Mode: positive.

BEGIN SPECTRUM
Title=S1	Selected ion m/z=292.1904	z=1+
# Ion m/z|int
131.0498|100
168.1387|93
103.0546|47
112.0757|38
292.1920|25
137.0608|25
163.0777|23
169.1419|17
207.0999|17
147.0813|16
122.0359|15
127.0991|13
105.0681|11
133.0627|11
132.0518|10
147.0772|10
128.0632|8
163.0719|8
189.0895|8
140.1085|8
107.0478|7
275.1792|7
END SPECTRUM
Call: Likely formula C17H25NO3 ([M+H]+, ion C17H26NO3+). It comes off at 7.0 min. Collision energy 15.
Structure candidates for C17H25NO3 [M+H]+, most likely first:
- 0.16 COc1cc(CCCCC(=O)N2CCCCC2)ccc1O (in silico)
- 0.84 not listed

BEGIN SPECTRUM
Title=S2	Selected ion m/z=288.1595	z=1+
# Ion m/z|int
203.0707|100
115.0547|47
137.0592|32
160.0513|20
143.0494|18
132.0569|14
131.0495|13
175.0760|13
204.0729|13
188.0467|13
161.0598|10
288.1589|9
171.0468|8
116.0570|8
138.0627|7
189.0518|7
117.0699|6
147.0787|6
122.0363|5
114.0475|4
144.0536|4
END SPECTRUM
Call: The ion is C17H22NO3+. Likely class: Phenols. It comes off at 7.3 min. Collision energy 15.

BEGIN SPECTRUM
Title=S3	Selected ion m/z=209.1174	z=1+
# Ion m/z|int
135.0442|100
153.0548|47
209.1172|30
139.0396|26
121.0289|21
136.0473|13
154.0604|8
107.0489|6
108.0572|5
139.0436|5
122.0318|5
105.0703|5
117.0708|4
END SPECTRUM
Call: The ion is C12H17O3+. It comes off at 7.6 min. Collision energy 15.

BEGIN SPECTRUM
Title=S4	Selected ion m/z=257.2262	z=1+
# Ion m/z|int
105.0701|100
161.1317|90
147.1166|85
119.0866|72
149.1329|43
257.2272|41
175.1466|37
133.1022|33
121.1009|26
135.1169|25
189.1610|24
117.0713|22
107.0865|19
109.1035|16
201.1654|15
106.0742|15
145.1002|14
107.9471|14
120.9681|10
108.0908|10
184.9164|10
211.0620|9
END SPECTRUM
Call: The ion is C19H29+. It comes off at 7.7 min. Collision energy 15.
Structure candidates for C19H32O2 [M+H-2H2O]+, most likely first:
- 0.16 Androstane-3,17-diol, CC12CCC3C(CCC4CC(O)CCC43C)C1CCC2O
- 0.06 CC12CCCC1C1CCC3CC(O)CCC3(C)C1C(O)C2
- 0.78 not listed

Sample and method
Mass spectrometer: Waters SYNAPT G2-S
